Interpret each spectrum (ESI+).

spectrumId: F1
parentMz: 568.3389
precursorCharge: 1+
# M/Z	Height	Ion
93.073	0.035
104.106	0.261	C5H14NO+
105.068	0.032
114.061	0.033
125.000	0.096	C2H6O4P+
136.063	0.039
163.016	0.035
181.138	0.038
184.072	1.000	C9H12O4+•
185.079	0.067	C9H13O4+
196.985	0.032
228.052	0.034
238.158	0.033
264.056	0.037
315.190	0.039
317.206	0.129
356.931	0.041
357.036	0.035
372.890	0.034
398.249	0.033
407.159	0.033
419.781	0.041
432.182	0.037
437.227	0.034
452.710	0.033
453.091	0.035
453.519	0.037
455.199	0.035
467.144	0.039
497.407	0.033
502.739	0.033
532.346	0.033
550.339	0.059
551.355	0.034
566.324	0.035
568.339	0.112	C30H51NO7P+ precursor
Level 3: LPC 22:6 | C30H50NO7P | [M+H]+. Double-bond position and branching are not determined. tR 9.1 min.

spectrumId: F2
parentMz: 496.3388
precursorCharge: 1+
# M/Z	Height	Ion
69.950	0.027
95.088	0.023
104.107	0.188	C5H14NO+
125.002	0.120
131.001	0.026
167.017	0.025
169.081	0.023
182.099	0.038
184.073	1.000	C5H15NO4P+
185.079	0.131
191.176	0.025
195.090	0.026
216.970	0.027
251.983	0.023
258.107	0.122
275.937	0.023
279.073	0.025
296.047	0.023
313.276	0.055
314.055	0.025
327.679	0.023
349.160	0.025
349.186	0.023
350.020	0.026
355.219	0.025
361.851	0.023
402.247	0.025
435.083	0.025
435.253	0.023
436.104	0.026
467.217	0.024
477.233	0.026
477.312	0.025
478.324	0.085
479.334	0.045
496.336	0.162	C24H51NO7P+ precursor
lysophosphatidylcholine; LPC 16:0; C24H50NO7P; [M+H]+. tR 9.2 min.

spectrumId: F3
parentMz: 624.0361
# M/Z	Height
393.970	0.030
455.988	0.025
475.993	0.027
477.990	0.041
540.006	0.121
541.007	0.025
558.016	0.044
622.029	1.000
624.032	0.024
Unknown. tR 9.2 min.

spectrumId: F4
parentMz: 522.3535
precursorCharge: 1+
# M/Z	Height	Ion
104.107	0.148	C5H14NO+
124.999	0.080	C2H6O4P+
184.072	1.000	C5H15NO4P+
185.076	0.092
186.074	0.035
258.107	0.028
339.283	0.030
341.302	0.038
481.366	0.026
504.346	0.038
505.340	0.022
506.356	0.043
522.353	0.126	C26H53NO7P+ precursor
lysophosphatidylcholine; LPC 18:1; C26H52NO7P; [M+H]+. Double-bond position and branching are not determined. tR 9.4 min.

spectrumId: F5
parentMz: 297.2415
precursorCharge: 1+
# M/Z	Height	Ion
91.056	0.173
93.071	0.099
95.086	0.191	C7H11+
99.081	0.090	C6H11O+
105.070	0.213	C8H9+
107.086	0.269	C8H11+
109.102	0.203	C8H13+
111.081	0.066
117.066	0.144
119.086	0.161	C9H11+
121.102	0.179	C9H13+
123.116	0.118	C9H15+
125.095	0.090	C8H13O+
131.085	0.222	C10H11+
133.098	0.088
135.114	0.256
137.133	0.105	C10H17+
141.127	0.079	C9H17O+
145.103	0.111
147.116	1.000	C11H15+
149.098	0.099
149.132	0.110	C11H17+
151.111	0.090	C10H15O+
153.127	0.230	C10H17O+
159.114	0.131
163.112	0.174	C11H15O+
163.146	0.107
165.125	0.201
169.124	0.063
173.133	0.131
177.163	0.102	C13H21+
179.139	0.082
183.141	0.083
243.210	0.145	C18H27+ loss of 3 H2O
261.218	0.189
279.231	0.156	C18H31O2+ loss of H2O
Composition C18H33O3+; not identified further. Estimated probability 1.00. tR 9.5 min.

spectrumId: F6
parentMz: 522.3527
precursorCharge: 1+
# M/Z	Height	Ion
104.106	0.146	C5H14NO+
122.109	0.028
123.048	0.029
124.999	0.088	C2H6O4P+
128.982	0.027
182.034	0.026
184.072	1.000	C5H15NO4P+
185.075	0.137
185.124	0.026
186.074	0.064
188.205	0.026
192.955	0.026
232.209	0.027
258.106	0.048
260.116	0.032
333.172	0.032
335.186	0.042
339.284	0.092
341.303	0.029
347.667	0.034
353.201	0.055
359.017	0.032
383.189	0.029
401.181	0.027
404.101	0.028
437.956	0.027
439.252	0.029
471.097	0.026
483.195	0.041
503.319	0.028
504.341	0.092	C26H51NO6P+ loss of H2O
505.348	0.047
506.358	0.036
508.348	0.029
520.337	0.037
522.357	0.148	C26H53NO7P+ precursor
Level 3: LPC 18:1 | C26H52NO7P | [M+H]+. Double-bond position and branching are not determined. tR 9.5 min.

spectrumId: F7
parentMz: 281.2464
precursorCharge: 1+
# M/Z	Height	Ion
91.055	0.221
93.070	0.287	C7H9+
95.085	0.642	C7H11+
97.100	0.420
103.052	0.129
105.070	0.532	C8H9+
107.085	0.559	C8H11+
109.101	0.506	C8H13+
111.081	0.197
119.084	0.815
121.101	0.447	C9H13+
123.114	0.428
133.101	1.000	C10H13+
134.102	0.152
135.115	0.424
137.097	0.410	C9H13O+
137.132	0.210	C10H17+
147.117	0.924	C11H15+
149.131	0.651	C11H17+
150.140	0.147
151.111	0.359	C10H15O+
151.146	0.128
161.133	0.892
163.147	0.331	C12H19+
165.125	0.132
175.147	0.590
179.142	0.219	C12H19O+
179.179	0.142	C13H23+
189.164	0.359
193.158	0.151	C13H21O+ loss of C5H12O
203.177	0.248
207.171	0.222
219.210	0.126	C16H27+ loss of C2H6O2
221.223	0.124
245.225	0.370	C18H29+ loss of 2 H2O
263.235	0.191	C18H31O+ loss of H2O
Composition C18H33O2+; not identified further. Estimated probability 1.00. tR 10.9 min.

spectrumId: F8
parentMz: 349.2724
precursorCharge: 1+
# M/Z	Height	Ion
50.034	0.051
109.066	0.078
109.099	0.052
123.080	0.161	C8H11O+
135.083	0.049
135.118	0.077
136.056	0.054
137.095	0.084	C9H13O+
145.102	0.168	C11H13+
146.105	0.052
149.131	0.050
168.003	0.052
173.132	0.061	C13H17+
176.024	0.050
177.130	0.051
177.159	0.057
179.142	1.000	C12H19O+
180.145	0.136
182.002	0.051
201.172	0.058
211.083	0.055
235.075	0.049
241.115	0.055
246.063	0.050
261.186	0.050
275.065	0.059
289.221	0.059
289.248	0.049
293.211	0.242	C18H29O3+ loss of C4H8
294.214	0.070
304.218	0.072
321.226	0.064
332.267	0.085
337.193	0.082
338.199	0.076
349.271	0.281	C22H37O3+ precursor
Composition C22H37O3+; not identified further. Estimated probability 0.92. tR 11.0 min.
Chance of each structure: CCCC=Cc1oc(CCCCCCCCCCC(=O)O)c(C)c1C as [M+H]+ (22%) | 12,15-Epoxy-13,14-dimethyleicosa-10,12,14-trienoic acid, CCCCCc1oc(C=CCCCCCCCCC(=O)O)c(C)c1C as [M+H]+ (10%) | Amphidinin A, C=C(C)CC=CC1OC(C)(CC(=C)C(C)CC(O)CC(O)CO)CC1C as [M+H-H2O]+ (5%) | C=C(C)CC=CC1OC(C)(CC(=C)C(C)CC=CC(O)CO)CC1C as [M+H]+ (in silico) (3%) | not listed (60%)

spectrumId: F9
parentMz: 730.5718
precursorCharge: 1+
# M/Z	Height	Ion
111.082	0.080
124.112	0.097	C8H14N+
151.155	0.120
181.128	0.094
184.073	1.000	C5H15NO4P+
184.229	0.073
193.138	0.080
244.172	0.075
262.249	0.075
263.171	0.111
278.824	0.083
302.932	0.072
307.295	0.103
323.939	0.097
332.183	0.086
336.312	0.092
337.276	0.075
339.287	0.150	C21H39O3+
340.296	0.081
346.736	0.076
367.325	0.145
389.151	0.105
420.291	0.083
421.087	0.086
427.165	0.084
468.216	0.084
492.753	0.089
533.555	0.076
542.315	0.083
589.547	0.144
591.571	0.111	C39H75O3+
592.595	0.100
669.450	0.076
677.160	0.076
728.484	0.098
728.999	0.078
Tentative composition C41H81NO7P+. Likely class: Glycerophospholipids. Estimated probability 0.82. tR 12.6 min.

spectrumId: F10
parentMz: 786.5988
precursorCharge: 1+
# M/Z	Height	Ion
111.120	0.027
117.088	0.021
137.133	0.021
149.014	0.020
184.073	1.000	C5H15NO4P+
185.076	0.072
185.124	0.021
186.073	0.020
360.331	0.021
363.185	0.022
389.262	0.021
417.330	0.029
604.530	0.022
605.536	0.022
645.618	0.020
732.711	0.020
735.591	0.021
751.491	0.020
762.129	0.021
784.578	0.021
[M+H]+ of PC 36:2, C44H84NO8P (rule-based lipid annotation). Only the total of carbons and double bonds is known. tR 12.6 min.

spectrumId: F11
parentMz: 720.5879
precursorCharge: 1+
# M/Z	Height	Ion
125.000	0.090	C2H6O4P+
133.082	0.073
151.150	0.075
184.072	1.000	C5H15NO4P+
185.078	0.109
188.104	0.087
197.080	0.065	C10H13O4+
199.114	0.074
264.264	0.087
265.270	0.070
272.252	0.073
273.266	0.067
287.197	0.082
342.819	0.064
410.237	0.080
452.291	0.069
497.833	0.069
521.306	0.069
527.838	0.067
541.820	0.079
556.520	0.109
556.871	0.076
557.520	0.071
561.504	0.075
568.362	0.070
578.873	0.071
584.845	0.088
585.345	0.077
607.876	0.069
660.198	0.082
669.481	0.075
679.918	0.073
682.110	0.064
697.467	0.084
711.454	0.073
720.589	0.182	C40H83NO7P+ precursor
Level 3: PC O-32:0 | C40H82NO7P | [M+H]+. Sum composition; the individual chains are not resolved. tR 12.9 min.

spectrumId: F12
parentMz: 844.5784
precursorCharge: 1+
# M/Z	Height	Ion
157.099	0.074
175.133	0.106	C9H19O3+
184.073	0.259	C5H15NO4P+
184.977	0.063
185.076	0.068
186.117	0.052
190.028	0.055
215.139	0.053
252.967	0.053
301.725	0.052
313.283	0.061
330.897	0.053
365.095	0.077
379.813	0.049
385.268	0.052
420.823	0.057
445.275	0.094
447.295	0.053
447.832	0.051
506.230	0.051	C26H37NO7P+
541.084	0.065
542.761	0.053
559.751	0.054
609.428	0.070	C35H62O6P+
660.674	0.075
661.444	0.051	C38H64NO6P+•
680.926	0.057
696.406	0.049
717.460	0.051
764.538	0.051	C47H75NO5P+ loss of C2H8O3
799.538	0.067
800.044	0.051
815.179	0.053
822.971	0.066
842.662	0.084
844.579	1.000	C49H83NO8P+ precursor
Level 4: C49H83NO8P+. tR 13.0 min.

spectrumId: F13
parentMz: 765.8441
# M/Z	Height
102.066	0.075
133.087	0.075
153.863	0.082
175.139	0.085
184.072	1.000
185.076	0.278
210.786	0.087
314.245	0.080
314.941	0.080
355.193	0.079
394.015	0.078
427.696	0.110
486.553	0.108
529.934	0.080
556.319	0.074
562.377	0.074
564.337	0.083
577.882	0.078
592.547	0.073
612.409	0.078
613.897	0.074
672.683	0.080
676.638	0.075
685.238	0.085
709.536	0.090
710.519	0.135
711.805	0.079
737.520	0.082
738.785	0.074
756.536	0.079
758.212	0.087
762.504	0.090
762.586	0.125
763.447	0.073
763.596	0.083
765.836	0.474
No annotation. tR 13.2 min.

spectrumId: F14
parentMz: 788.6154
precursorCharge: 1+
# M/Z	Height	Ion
104.111	0.026
117.092	0.039
129.070	0.026
184.072	1.000	C5H15NO4P+
185.075	0.068
188.102	0.024
190.899	0.025
195.104	0.023
208.001	0.028
232.112	0.026
250.888	0.024
252.277	0.030
265.171	0.029
339.285	0.029
421.234	0.024
429.284	0.023
474.295	0.025
482.793	0.026
490.798	0.030
513.298	0.024
541.325	0.024
578.887	0.024
592.716	0.023
598.379	0.026
603.522	0.026
603.893	0.028
605.542	0.034
741.947	0.024
784.315	0.027
784.727	0.027
785.519	0.057
785.844	0.028
785.927	0.024
786.024	0.049
786.585	0.048
Level 3: PC 36:1 | C44H86NO8P | [M+H]+. tR 13.5 min.

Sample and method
Study organism: Mus musculus
Instrument: maXis
Preparation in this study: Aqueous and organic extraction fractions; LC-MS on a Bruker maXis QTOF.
Run details: material: chow diet; extract: aqueous
Dataset: Mouse dataset
